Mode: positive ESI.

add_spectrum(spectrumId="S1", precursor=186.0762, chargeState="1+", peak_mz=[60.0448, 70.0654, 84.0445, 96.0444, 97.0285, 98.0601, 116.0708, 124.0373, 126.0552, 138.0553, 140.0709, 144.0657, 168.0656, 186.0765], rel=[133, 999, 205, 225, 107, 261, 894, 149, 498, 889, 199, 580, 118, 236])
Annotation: Composition C8H12NO4+; not identified further. Retention 0.3 min.
Peak formulas, by exact mass: 186.0765 C8H12NO4+ (precursor); 168.0656 C8H10NO3+; 144.0657 C6H10NO3+; 140.0709 C7H10NO2+; 138.0553 C7H8NO2+; 126.0552 C6H8NO2+; 116.0708 C5H10NO2+; 98.0601 C5H8NO+; 97.0285 C5H5O2+; 96.0444 C5H6NO+; 84.0445 C4H6NO+; 70.0654 C4H8N+; 60.0448 C2H6NO+

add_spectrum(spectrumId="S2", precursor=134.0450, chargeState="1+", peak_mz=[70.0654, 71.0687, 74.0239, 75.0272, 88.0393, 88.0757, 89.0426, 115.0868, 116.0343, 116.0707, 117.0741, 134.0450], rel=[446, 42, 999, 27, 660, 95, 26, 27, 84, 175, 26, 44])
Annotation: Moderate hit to Aspartic acid, NC(CC(=O)O)C(=O)O; C4H7NO4 as [M+H]+. The formula is firmer than the structure. Compound class: Organic acids and derivatives > Carboxylic acids and derivatives. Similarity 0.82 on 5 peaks. Retention 0.3 min.
Peak formulas, by exact mass: 134.0450 C4H8NO4+ (precursor); 116.0343 C4H6NO3+; 88.0393 C3H6NO2+; 74.0239 C2H4NO2+

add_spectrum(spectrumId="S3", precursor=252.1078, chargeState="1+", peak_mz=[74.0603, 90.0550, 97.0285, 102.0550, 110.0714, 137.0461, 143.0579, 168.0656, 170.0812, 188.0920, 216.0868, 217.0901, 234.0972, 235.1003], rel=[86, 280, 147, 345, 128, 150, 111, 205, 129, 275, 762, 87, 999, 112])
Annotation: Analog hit: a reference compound | CC(C)CC(NC(C=O)C(O)C(O)C(O)CO)C(=O)O | [M+H]+ | delta -42.0470 | -C3H6. Ion C9H18NO7+, neutral C9H17NO7. The formula is firmer than the structure. Retention 0.3 min.
Peak formulas, by exact mass: 234.0972 C9H16NO6+; 216.0868 C9H14NO5+; 188.0920 C8H14NO4+; 170.0812 C8H12NO3+; 168.0656 C8H10NO3+; 97.0285 C5H5O2+; 90.0550 C3H8NO2+

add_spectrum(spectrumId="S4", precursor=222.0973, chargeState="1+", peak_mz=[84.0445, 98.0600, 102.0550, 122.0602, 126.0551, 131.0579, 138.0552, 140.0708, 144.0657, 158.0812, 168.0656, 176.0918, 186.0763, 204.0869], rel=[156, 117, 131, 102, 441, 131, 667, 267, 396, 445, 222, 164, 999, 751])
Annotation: Ion C8H16NO6+, likely [M+H]+ of C8H15NO6; structure open. Class: Organooxygen compounds. Retention 0.3 min.
Peak formulas, by exact mass: 204.0869 C8H14NO5+; 186.0763 C8H12NO4+; 176.0918 C7H14NO4+; 168.0656 C8H10NO3+; 158.0812 C7H12NO3+; 144.0657 C6H10NO3+; 140.0708 C7H10NO2+; 138.0552 C7H8NO2+; 126.0551 C6H8NO2+; 122.0602 C7H8NO+; 102.0550 C4H8NO2+; 98.0600 C5H8NO+; 84.0445 C4H6NO+
Ranked candidates for C8H15NO6 [M+H]+: N-Acetyl-D-Mannosamine, CC(=O)NC(C=O)C(O)C(O)C(O)CO: 0.11; N-acetylglucosamine, CC(=O)NC1C(O)OC(CO)C(O)C1O: 0.10; CN(C=O)C1C(O)OC(CO)C(O)C1O: 0.04; none of these: 0.75

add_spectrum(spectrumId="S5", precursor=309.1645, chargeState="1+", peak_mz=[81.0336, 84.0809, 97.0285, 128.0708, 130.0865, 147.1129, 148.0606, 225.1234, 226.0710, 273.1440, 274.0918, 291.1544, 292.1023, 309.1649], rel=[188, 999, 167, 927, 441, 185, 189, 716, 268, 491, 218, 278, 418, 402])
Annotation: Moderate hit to fructosyl-lysine, NC(CCCCNCC(=O)C(O)C(O)C(O)CO)C(=O)O; C12H24N2O7 as [M+H]+. The formula is firmer than the structure. Compound class: Organic acids and derivatives / Carboxylic acids and derivatives. Retention 0.4 min.
Peak formulas, by exact mass: 309.1649 C12H25N2O7+ (precursor); 291.1544 C12H23N2O6+; 273.1440 C12H21N2O5+; 225.1234 C11H17N2O3+; 147.1129 C6H15N2O2+; 130.0865 C6H12NO2+; 128.0708 C6H10NO2+; 84.0809 C5H10N+; 81.0336 C5H5O+

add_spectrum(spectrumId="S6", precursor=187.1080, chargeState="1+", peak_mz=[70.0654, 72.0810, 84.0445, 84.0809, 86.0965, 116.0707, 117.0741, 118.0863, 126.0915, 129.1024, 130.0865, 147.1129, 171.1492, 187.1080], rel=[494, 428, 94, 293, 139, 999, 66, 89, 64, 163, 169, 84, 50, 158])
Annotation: Composition C8H15N2O3+; not identified further. Class: Carboxylic acids and derivatives. Retention 0.4 min.
Peak formulas, by exact mass: 187.1080 C8H15N2O3+ (precursor); 130.0865 C6H12NO2+; 129.1024 C6H13N2O+; 126.0915 C7H12NO+; 118.0863 C5H12NO2+; 116.0707 C5H10NO2+; 86.0965 C5H12N+; 84.0809 C5H10N+; 84.0445 C4H6NO+; 72.0810 C4H10N+; 70.0654 C4H8N+

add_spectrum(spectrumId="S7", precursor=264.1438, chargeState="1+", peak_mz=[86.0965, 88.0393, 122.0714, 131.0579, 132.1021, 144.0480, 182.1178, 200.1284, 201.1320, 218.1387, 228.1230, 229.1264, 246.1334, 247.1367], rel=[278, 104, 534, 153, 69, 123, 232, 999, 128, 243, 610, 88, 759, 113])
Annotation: Ion C11H22NO6+, likely [M+H]+ of C11H21NO6; structure open. Class: Carboxylic acids and derivatives. Retention 0.4 min.
Peak formulas, by exact mass: 246.1334 C11H20NO5+; 228.1230 C11H18NO4+; 218.1387 C10H20NO4+; 200.1284 C10H18NO3+; 182.1178 C10H16NO2+; 132.1021 C6H14NO2+; 88.0393 C3H6NO2+; 86.0965 C5H12N+
Ranked candidates for C11H21NO6 [M+H]+: CC(C)CC(NCC(=O)C(O)C(O)CO)C(=O)O: 0.19; CC(C)CC(NCC1(O)OCC(O)C1O)C(=O)O (in silico): 0.06; none of these: 0.75

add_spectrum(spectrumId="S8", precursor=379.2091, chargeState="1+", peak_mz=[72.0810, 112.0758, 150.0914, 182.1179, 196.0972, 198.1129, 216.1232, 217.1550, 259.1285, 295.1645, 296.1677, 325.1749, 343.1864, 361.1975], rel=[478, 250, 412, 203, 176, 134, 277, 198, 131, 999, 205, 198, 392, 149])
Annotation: Ion C16H31N2O8+, likely [M+H]+ of C16H30N2O8; structure open. Class: Carboxylic acids and derivatives. Retention 0.5 min.
Peak formulas, by exact mass: 361.1975 C16H29N2O7+; 343.1864 C16H27N2O6+; 325.1749 C16H25N2O5+; 295.1645 C15H23N2O4+; 259.1285 C11H19N2O5+; 217.1550 C10H21N2O3+; 216.1232 C10H18NO4+; 198.1129 C10H16NO3+; 196.0972 C10H14NO3+; 182.1179 C10H16NO2+; 150.0914 C9H12NO+; 112.0758 C6H10NO+; 72.0810 C4H10N+
Ranked candidates for C16H30N2O8 [M+H]+: CC(C)C(NC(=O)C(NCC(=O)C(O)C(O)C(O)CO)C(C)C)C(=O)O (in silico): 0.12; CC(C)C(NC(=O)C(NCC1(O)OC(CO)C(O)C1O)C(C)C)C(=O)O (in silico): 0.04; none of these: 0.84

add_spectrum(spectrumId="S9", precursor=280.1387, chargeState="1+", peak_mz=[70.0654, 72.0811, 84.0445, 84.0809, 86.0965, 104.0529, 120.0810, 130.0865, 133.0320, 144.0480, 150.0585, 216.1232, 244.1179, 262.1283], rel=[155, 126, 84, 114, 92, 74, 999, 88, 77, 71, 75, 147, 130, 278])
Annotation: Ion C11H22NO7+, likely [M+H]+ of C11H21NO7; structure open. Retention 0.5 min.
Peak formulas, by exact mass: 262.1283 C11H20NO6+; 244.1179 C11H18NO5+; 216.1232 C10H18NO4+; 130.0865 C6H12NO2+; 120.0810 C8H10N+; 86.0965 C5H12N+; 84.0809 C5H10N+; 84.0445 C4H6NO+; 72.0811 C4H10N+; 70.0654 C4H8N+
Ranked candidates for C11H21NO7 [M+H]+: CC(C)C(NCC(=O)C(O)C(O)C(O)CO)C(=O)O: 0.13; CC(C)C(N)C(=O)OCC(=O)C(O)C(O)C(O)CO: 0.07; N-(1-Deoxy-1-fructosyl)valine, CC(C)C(NCC1(O)OC(CO)C(O)C1O)C(=O)O: 0.05; N-(1-deoxy-fructopyranos-1-yl)-valine betaine, CC(C)C(NCC1(O)OCC(O)C(O)C1O)C(=O)O: 0.03; CC(C)C(N)C(=O)OCC1(O)OC(CO)C(O)C1O: 0.03; none of these: 0.69

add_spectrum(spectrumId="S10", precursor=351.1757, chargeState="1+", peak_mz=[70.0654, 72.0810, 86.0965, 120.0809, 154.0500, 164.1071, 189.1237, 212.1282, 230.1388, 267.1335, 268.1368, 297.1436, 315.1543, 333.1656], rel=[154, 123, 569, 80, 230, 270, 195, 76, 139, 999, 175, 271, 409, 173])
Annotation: Ion C14H27N2O8+, likely [M+H]+ of C14H26N2O8; structure open. Retention 0.5 min.
Peak formulas, by exact mass: 333.1656 C14H25N2O7+; 315.1543 C14H23N2O6+; 297.1436 C14H21N2O5+; 267.1335 C13H19N2O4+; 230.1388 C11H20NO4+; 212.1282 C11H18NO3+; 189.1237 C8H17N2O3+; 164.1071 C10H14NO+; 154.0500 C7H8NO3+; 120.0809 C8H10N+; 86.0965 C5H12N+; 72.0810 C4H10N+; 70.0654 C4H8N+

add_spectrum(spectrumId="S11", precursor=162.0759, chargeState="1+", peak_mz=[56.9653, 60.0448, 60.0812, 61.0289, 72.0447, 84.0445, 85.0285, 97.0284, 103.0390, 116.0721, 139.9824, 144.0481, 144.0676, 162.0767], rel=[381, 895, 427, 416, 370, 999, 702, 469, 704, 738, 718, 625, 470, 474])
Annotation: Composition C6H12NO4+; not identified further. Retention 0.7 min.
Peak formulas, by exact mass: 162.0767 C6H12NO4+ (precursor); 103.0390 C4H7O3+; 97.0284 C5H5O2+; 85.0285 C4H5O2+; 84.0445 C4H6NO+; 72.0447 C3H6NO+; 61.0289 C2H5O2+; 60.0812 C3H10N+; 60.0448 C2H6NO+
Ranked candidates: Glutamic acid gamma methyl ester, COC(=O)CCC(N)C(=O)O as [M+H]+: 0.07; 3-amino-3-deoxy-glucopyranose, NC1C(O)C(O)OC(CO)C1O as [M+H-H2O]+: 0.04; Aminoadipate, NC(CCCC(=O)O)C(=O)O as [M+H]+: 0.04; methyl glutamate, COC(=O)C(N)CCC(=O)O as [M+H]+: 0.03; Glucosamine, NC1C(O)OC(CO)C(O)C1O as [M+H-H2O]+: 0.03; none of these: 0.79

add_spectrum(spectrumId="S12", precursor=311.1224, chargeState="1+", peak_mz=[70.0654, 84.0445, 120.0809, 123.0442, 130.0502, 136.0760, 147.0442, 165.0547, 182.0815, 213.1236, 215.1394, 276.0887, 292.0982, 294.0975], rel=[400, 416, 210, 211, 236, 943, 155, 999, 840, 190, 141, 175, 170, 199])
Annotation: C14H18N2O6, [M+H]+: Glutamyltyrosine or an isomer (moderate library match). NC(CCC(O)=NC(Cc1ccc(O)cc1)C(=O)O)C(=O)O The isomer alpha-Glutamyl-Tyrosine (NC(CCC(=O)O)C(=O)NC(Cc1ccc(O)cc1)C(=O)O) fits about as well. (Organic acids and derivatives / Carboxylic acids and derivatives). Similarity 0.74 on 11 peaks. Retention 0.7 min.
Peak formulas, by exact mass: 294.0975 C14H16NO6+; 182.0815 C9H12NO3+; 165.0547 C9H9O3+; 147.0442 C9H7O2+; 136.0760 C8H10NO+; 130.0502 C5H8NO3+; 123.0442 C7H7O2+; 84.0445 C4H6NO+

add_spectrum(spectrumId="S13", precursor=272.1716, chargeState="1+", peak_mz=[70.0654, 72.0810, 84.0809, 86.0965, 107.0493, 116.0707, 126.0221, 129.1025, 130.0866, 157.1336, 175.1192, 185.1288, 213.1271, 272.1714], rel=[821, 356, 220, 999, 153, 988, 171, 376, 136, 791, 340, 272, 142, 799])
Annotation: Ion C11H22N5O3+, likely [M+H]+ of C11H21N5O3; structure open. Class: Carboxylic acids and derivatives. Retention 0.7 min.
Peak formulas, by exact mass: 272.1714 C11H22N5O3+ (precursor); 185.1288 C9H17N2O2+; 175.1192 C6H15N4O2+; 157.1336 C8H17N2O+; 130.0866 C6H12NO2+; 129.1025 C6H13N2O+; 116.0707 C5H10NO2+; 107.0493 C7H7O+; 86.0965 C5H12N+; 84.0809 C5H10N+; 72.0810 C4H10N+; 70.0654 C4H8N+

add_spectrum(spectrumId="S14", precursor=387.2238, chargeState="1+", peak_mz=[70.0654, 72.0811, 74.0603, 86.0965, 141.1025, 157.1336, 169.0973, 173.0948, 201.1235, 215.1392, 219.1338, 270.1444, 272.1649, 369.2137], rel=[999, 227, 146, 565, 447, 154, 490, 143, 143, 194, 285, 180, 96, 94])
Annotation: Ion C17H31N4O6+, likely [M+H]+ of C17H30N4O6; structure open. Class: Polypeptides. Retention 0.7 min.
Peak formulas, by exact mass: 369.2137 C17H29N4O5+; 270.1444 C12H20N3O4+; 219.1338 C9H19N2O4+; 215.1392 C10H19N2O3+; 201.1235 C9H17N2O3+; 173.0948 C10H11N3+•; 169.0973 C8H13N2O2+; 157.1336 C8H17N2O+; 141.1025 C7H13N2O+; 86.0965 C5H12N+; 74.0603 C3H8NO+; 72.0811 C4H10N+; 70.0654 C4H8N+

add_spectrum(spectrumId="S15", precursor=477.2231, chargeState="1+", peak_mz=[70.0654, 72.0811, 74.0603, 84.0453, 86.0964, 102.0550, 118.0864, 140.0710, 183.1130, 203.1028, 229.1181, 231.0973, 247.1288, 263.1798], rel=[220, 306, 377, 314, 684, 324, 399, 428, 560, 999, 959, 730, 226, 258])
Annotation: Ion C19H33N4O10+, likely [M+H]+ of C19H32N4O10; structure open. Class: Polypeptides. Retention 0.8 min.
Peak formulas, by exact mass: 247.1288 C10H19N2O5+; 231.0973 C9H15N2O5+; 229.1181 C10H17N2O4+; 203.1028 C8H15N2O4+; 183.1130 C9H15N2O2+; 140.0710 C7H10NO2+; 118.0864 C5H12NO2+; 102.0550 C4H8NO2+; 86.0964 C5H12N+; 84.0453 C4H6NO+; 74.0603 C3H8NO+; 72.0811 C4H10N+; 70.0654 C4H8N+
Ranked candidates for C19H32N4O10 [M+H]+: CC(C)C(NC(=O)C(CCC(=O)O)NC(=O)C(CCC(=O)O)NC(=O)C(N)C(C)O)C(=O)O (in silico): 0.14; none of these: 0.86

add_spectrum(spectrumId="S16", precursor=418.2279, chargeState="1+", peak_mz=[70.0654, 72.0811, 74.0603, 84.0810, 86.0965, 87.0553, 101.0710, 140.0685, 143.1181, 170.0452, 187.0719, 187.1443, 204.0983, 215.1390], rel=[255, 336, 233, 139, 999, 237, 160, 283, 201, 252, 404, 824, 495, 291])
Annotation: Ion C17H32N5O7+, likely [M+H]+ of C17H31N5O7; structure open. Class: Polypeptides. Retention 0.8 min.
Peak formulas, by exact mass: 215.1390 C10H19N2O3+; 204.0983 C7H14N3O4+; 187.1443 C9H19N2O2+; 187.0719 C7H11N2O4+; 143.1181 C7H15N2O+; 140.0685 C5H8N4O+•; 101.0710 C4H9N2O+; 87.0553 C3H7N2O+; 86.0965 C5H12N+; 84.0810 C5H10N+; 74.0603 C3H8NO+; 72.0811 C4H10N+; 70.0654 C4H8N+
Ranked candidates for C17H31N5O7 [M+H]+: CC(C)CC(NC(=O)C(N)C(C)O)C(=O)NC(CC(N)=O)C(=O)NC(C)C(=O)O (in silico): 0.10; CCC(C)C(NC(=O)C(N)C(C)O)C(=O)NC(CC(N)=O)C(=O)NC(C)C(=O)O (in silico): 0.04; none of these: 0.86

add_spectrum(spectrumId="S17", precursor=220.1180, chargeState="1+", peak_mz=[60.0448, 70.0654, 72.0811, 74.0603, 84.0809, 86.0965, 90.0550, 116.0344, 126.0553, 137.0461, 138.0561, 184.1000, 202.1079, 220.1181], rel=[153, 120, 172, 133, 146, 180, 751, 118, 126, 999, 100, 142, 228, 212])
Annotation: Ion C9H18NO5+, likely [M+H]+ of C9H17NO5; structure open. Retention 1.0 min.
Peak formulas, by exact mass: 220.1181 C9H18NO5+ (precursor); 202.1079 C9H16NO4+; 138.0561 C7H8NO2+; 137.0461 C7H7NO2+•; 126.0553 C6H8NO2+; 116.0344 C4H6NO3+; 90.0550 C3H8NO2+; 86.0965 C5H12N+; 84.0809 C5H10N+; 74.0603 C3H8NO+; 72.0811 C4H10N+; 70.0654 C4H8N+; 60.0448 C2H6NO+
Ranked candidates for C9H17NO5 [M+H]+: pantothenic acid, CC(C)(CO)C(O)C(=O)NCCC(=O)O: 0.35; 2-[(2,4-dihydroxy-3,3-dimethylbutanoyl)amino]propanoic acid, CC(NC(=O)C(O)C(C)(C)CO)C(=O)O: 0.05; none of these: 0.60

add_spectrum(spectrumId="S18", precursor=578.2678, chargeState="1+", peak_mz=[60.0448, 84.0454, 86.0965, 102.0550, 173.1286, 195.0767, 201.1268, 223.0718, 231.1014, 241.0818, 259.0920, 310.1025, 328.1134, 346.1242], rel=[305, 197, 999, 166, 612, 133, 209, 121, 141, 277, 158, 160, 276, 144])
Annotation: Ion C23H40N5O12+, likely [M+H]+ of C23H39N5O12; structure open. Class: Polypeptides. Retention 1.0 min.
Peak formulas, by exact mass: 346.1242 C13H20N3O8+; 328.1134 C13H18N3O7+; 310.1025 C13H16N3O6+; 259.0920 C10H15N2O6+; 241.0818 C10H13N2O5+; 231.1014 C14H15O3+; 223.0718 C10H11N2O4+; 201.1268 C14H17O+; 195.0767 C9H11N2O3+; 173.1286 C8H17N2O2+; 102.0550 C4H8NO2+; 86.0965 C5H12N+; 84.0454 C4H6NO+; 60.0448 C2H6NO+
Ranked candidates for C23H39N5O12 [M+H]+: CCC(C)C(NC(=O)C(CO)NC(=O)C(CCC(=O)O)NC(=O)C(N)CCC(=O)O)C(=O)NC(C(=O)O)C(C)O (in silico): 0.10; none of these: 0.90

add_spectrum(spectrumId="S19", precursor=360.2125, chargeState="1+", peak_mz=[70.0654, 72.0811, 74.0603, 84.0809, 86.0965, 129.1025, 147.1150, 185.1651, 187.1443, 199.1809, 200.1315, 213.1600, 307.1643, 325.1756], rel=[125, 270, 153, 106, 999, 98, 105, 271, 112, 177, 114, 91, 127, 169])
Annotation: Ion C16H30N3O6+, likely [M+H]+ of C16H29N3O6; structure open. Retention 1.0 min.
Peak formulas, by exact mass: 325.1756 C16H25N2O5+; 307.1643 C16H23N2O4+; 213.1600 C11H21N2O2+; 200.1315 C13H16N2+•; 199.1809 C11H23N2O+; 187.1443 C9H19N2O2+; 185.1651 C10H21N2O+; 129.1025 C6H13N2O+; 86.0965 C5H12N+; 84.0809 C5H10N+; 74.0603 C3H8NO+; 72.0811 C4H10N+; 70.0654 C4H8N+
Ranked candidates for C16H29N3O6 [M+H]+: Leu-Val-Glu, CC(C)CC(N)C(=O)NC(C(=O)NC(CCC(=O)O)C(=O)O)C(C)C: 0.08; Val-Leu-Glu, CC(C)CC(NC(=O)C(N)C(C)C)C(=O)NC(CCC(=O)O)C(=O)O: 0.06; none of these: 0.86

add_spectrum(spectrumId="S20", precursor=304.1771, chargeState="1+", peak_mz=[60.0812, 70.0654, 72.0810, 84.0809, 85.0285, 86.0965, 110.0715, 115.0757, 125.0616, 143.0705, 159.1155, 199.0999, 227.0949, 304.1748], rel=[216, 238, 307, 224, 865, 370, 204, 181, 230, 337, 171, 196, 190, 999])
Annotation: Fragments are those of a acylcarnitine. Mass fits CAR 7:1;O2, C14H25NO6, as [M+H]+. Retention 1.4 min.
Peak formulas, by exact mass: 304.1748 C14H26NO6+ (precursor); 199.0999 C13H13NO+•; 143.0705 C7H11O3+; 115.0757 C6H11O2+; 86.0965 C5H12N+; 85.0285 C4H5O2+; 84.0809 C5H10N+; 72.0810 C4H10N+; 70.0654 C4H8N+; 60.0812 C3H10N+

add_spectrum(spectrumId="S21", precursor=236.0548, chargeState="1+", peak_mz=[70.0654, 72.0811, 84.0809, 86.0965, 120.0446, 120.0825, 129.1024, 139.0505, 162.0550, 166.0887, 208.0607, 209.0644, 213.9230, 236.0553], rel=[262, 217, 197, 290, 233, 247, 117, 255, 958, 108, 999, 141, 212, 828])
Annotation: Composition C11H10NO5+; not identified further. Retention 1.5 min.
Peak formulas, by exact mass: 236.0553 C11H10NO5+ (precursor); 208.0607 C10H10NO4+; 162.0550 C9H8NO2+; 120.0446 C7H6NO+
Ranked candidates for C11H9NO5 [M+H]+: C=C1Oc2cc(OC)cc(C(=O)O)c2NC1=O: 0.04; Cc1cc(CC(=O)C(=O)O)cc2oc(=O)[nH]c12: 0.03; 8-methoxy-3,4-dioxo-1,2-dihydroquinoline-2-carboxylic acid, COc1cccc2c1NC(C(=O)O)C(=O)C2=O: 0.03; none of these: 0.90

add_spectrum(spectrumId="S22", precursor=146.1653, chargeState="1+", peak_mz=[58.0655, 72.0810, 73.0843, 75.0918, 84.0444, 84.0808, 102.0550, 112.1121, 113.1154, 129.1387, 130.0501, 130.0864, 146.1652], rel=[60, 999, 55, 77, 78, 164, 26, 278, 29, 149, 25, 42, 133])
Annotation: C7H19N3, seen as [M+H]+. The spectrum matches spermidine, NCCCCNCCCN (MSI level 2). Compound class: Organic nitrogen compounds / Organonitrogen compounds. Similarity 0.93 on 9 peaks. Retention 1.6 min.
Peak formulas, by exact mass: 146.1652 C7H20N3+ (precursor); 129.1387 C7H17N2+; 75.0918 C3H11N2+; 72.0810 C4H10N+; 58.0655 C3H8N+

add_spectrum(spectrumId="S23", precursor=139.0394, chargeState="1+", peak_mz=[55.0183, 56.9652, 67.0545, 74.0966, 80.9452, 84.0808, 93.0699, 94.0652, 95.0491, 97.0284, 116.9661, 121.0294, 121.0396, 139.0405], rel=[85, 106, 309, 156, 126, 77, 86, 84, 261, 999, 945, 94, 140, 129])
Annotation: Composition C7H7O3+; not identified further. Retention 1.6 min.
Peak formulas, by exact mass: 139.0405 C7H7O3+ (precursor); 121.0294 C7H5O2+; 97.0284 C5H5O2+; 95.0491 C6H7O+; 67.0545 C5H7+; 55.0183 C3H3O+

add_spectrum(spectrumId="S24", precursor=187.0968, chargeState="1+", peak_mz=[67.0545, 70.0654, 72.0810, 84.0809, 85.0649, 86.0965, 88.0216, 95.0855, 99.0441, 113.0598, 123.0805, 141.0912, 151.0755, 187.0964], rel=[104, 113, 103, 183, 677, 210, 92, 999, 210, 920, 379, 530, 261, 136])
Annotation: C9H15O4+ fits the precursor and fragments; [M+H]+ of C9H14O4. Structure not assigned. Retention 1.8 min.
Peak formulas, by exact mass: 187.0964 C9H15O4+ (precursor); 151.0755 C9H11O2+; 141.0912 C8H13O2+; 123.0805 C8H11O+; 113.0598 C6H9O2+; 99.0441 C5H7O2+; 95.0855 C7H11+; 85.0649 C5H9O+; 67.0545 C5H7+

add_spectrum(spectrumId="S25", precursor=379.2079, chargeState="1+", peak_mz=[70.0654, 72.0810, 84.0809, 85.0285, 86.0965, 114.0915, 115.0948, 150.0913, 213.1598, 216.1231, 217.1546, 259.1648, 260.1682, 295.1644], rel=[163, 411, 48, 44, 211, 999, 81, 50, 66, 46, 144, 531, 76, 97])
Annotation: Ion C16H31N2O8+, likely [M+H]+ of C16H30N2O8; structure open. Class: Carboxylic acids and derivatives. Retention 1.9 min.
Peak formulas, by exact mass: 295.1644 C15H23N2O4+; 259.1648 C12H23N2O4+; 217.1546 C10H21N2O3+; 216.1231 C10H18NO4+; 213.1598 C11H21N2O2+; 150.0913 C9H12NO+; 114.0915 C6H12NO+; 86.0965 C5H12N+; 85.0285 C4H5O2+; 84.0809 C5H10N+; 72.0810 C4H10N+; 70.0654 C4H8N+

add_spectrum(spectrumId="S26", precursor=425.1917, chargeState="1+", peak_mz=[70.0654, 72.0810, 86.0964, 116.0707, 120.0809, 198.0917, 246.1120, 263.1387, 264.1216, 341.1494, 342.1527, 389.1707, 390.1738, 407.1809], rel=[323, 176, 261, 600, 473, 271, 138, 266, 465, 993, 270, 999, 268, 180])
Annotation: Ion C20H29N2O8+, likely [M+H]+ of C20H28N2O8; structure open. Class: Carboxylic acids and derivatives. Retention 2.0 min.
Peak formulas, by exact mass: 407.1809 C20H27N2O7+; 389.1707 C20H25N2O6+; 341.1494 C19H21N2O4+; 264.1216 C14H18NO4+; 263.1387 C14H19N2O3+; 246.1120 C14H16NO3+; 198.0917 C13H12NO+; 120.0809 C8H10N+; 116.0707 C5H10NO2+; 86.0964 C5H12N+; 72.0810 C4H10N+; 70.0654 C4H8N+
Ranked candidates for C20H28N2O8 [M+H]+: O=C(CNC(Cc1ccccc1)C(=O)N1CCCC1C(=O)O)C(O)C(O)C(O)CO (in silico): 0.13; O=C(O)C1CCCN1C(=O)C(Cc1ccccc1)NCC1(O)OC(CO)C(O)C1O (in silico): 0.04; none of these: 0.83

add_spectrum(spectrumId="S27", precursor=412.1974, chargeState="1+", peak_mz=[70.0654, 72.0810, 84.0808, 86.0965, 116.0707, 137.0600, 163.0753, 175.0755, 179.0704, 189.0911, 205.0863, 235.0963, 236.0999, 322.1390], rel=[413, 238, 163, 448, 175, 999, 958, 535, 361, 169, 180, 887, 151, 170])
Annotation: Composition C20H30NO8+; not identified further. Retention 2.0 min.
Peak formulas, by exact mass: 322.1390 C17H22O6+•; 235.0963 C13H15O4+; 205.0863 C12H13O3+; 189.0911 C12H13O2+; 179.0704 C10H11O3+; 175.0755 C11H11O2+; 163.0753 C10H11O2+; 137.0600 C8H9O2+

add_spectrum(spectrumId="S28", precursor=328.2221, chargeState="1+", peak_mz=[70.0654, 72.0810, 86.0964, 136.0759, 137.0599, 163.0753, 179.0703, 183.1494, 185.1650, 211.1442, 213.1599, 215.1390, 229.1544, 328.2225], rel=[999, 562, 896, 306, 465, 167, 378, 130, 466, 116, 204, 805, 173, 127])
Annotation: Ion C16H30N3O4+, likely [M+H]+ of C16H29N3O4; structure open. Class: Carboxylic acids and derivatives. Retention 2.1 min.
Peak formulas, by exact mass: 328.2225 C16H30N3O4+ (precursor); 229.1544 C11H21N2O3+; 215.1390 C10H19N2O3+; 213.1599 C11H21N2O2+; 211.1442 C11H19N2O2+; 185.1650 C10H21N2O+; 183.1494 C10H19N2O+; 179.0703 C10H11O3+; 163.0753 C10H11O2+; 137.0599 C8H9O2+; 136.0759 C8H10NO+; 86.0964 C5H12N+; 72.0810 C4H10N+; 70.0654 C4H8N+
Ranked candidates for C16H29N3O4 [M+H]+: Ile-Val-Pro, CCC(C)C(N)C(=O)NC(C(=O)N1CCCC1C(=O)O)C(C)C: 0.08; Leu-Val-Pro, CC(C)CC(N)C(=O)NC(C(=O)N1CCCC1C(=O)O)C(C)C: 0.05; none of these: 0.87

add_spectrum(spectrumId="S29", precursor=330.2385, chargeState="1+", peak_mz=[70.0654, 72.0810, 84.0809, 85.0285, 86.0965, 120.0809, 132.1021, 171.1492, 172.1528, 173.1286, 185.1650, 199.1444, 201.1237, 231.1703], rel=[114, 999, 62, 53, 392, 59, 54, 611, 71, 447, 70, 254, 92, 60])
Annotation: Ion C16H32N3O4+, likely [M+H]+ of C16H31N3O4; structure open. Retention 2.2 min.
Peak formulas, by exact mass: 231.1703 C11H23N2O3+; 201.1237 C9H17N2O3+; 199.1444 C10H19N2O2+; 185.1650 C10H21N2O+; 173.1286 C8H17N2O2+; 171.1492 C9H19N2O+; 132.1021 C6H14NO2+; 120.0809 C8H10N+; 86.0965 C5H12N+; 85.0285 C4H5O2+; 84.0809 C5H10N+; 72.0810 C4H10N+; 70.0654 C4H8N+
Ranked candidates for C16H31N3O4 [M+H]+: Val-Val-Ile, CCC(C)C(NC(=O)C(NC(=O)C(N)C(C)C)C(C)C)C(=O)O: 0.30; Val-Val-Leu, CC(C)CC(NC(=O)C(NC(=O)C(N)C(C)C)C(C)C)C(=O)O: 0.09; none of these: 0.61

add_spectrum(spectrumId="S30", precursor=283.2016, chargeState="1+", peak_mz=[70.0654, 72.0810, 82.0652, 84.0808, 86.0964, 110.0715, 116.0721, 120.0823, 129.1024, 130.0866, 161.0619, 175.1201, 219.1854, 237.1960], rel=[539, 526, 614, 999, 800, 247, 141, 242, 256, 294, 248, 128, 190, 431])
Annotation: Composition C15H27N2O3+; not identified further. Class: Carboxylic acids and derivatives. Retention 2.2 min.
Peak formulas, by exact mass: 237.1960 C14H25N2O+; 219.1854 C14H23N2+; 130.0866 C6H12NO2+; 129.1024 C6H13N2O+; 86.0964 C5H12N+; 84.0808 C5H10N+; 82.0652 C5H8N+; 72.0810 C4H10N+; 70.0654 C4H8N+

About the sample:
Sample origin: Mus musculus
MS platform: Q-Exactive
Preparation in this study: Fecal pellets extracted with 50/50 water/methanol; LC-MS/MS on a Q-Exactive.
Extract: 50/50 water/methanol
Latitude and longitude as deposited: 32.84 N, 117.26 W
Dose: 8 weeks
Time: collection 17
Setting: On counter
Material: feces
Genotype: LDLR knockout
Medium: high-fat diet
Treatment: room air control
Cage: 4
Study: Mouse Fecal Metabolites
Tags: Mouse, Fecal, Feces
Accession: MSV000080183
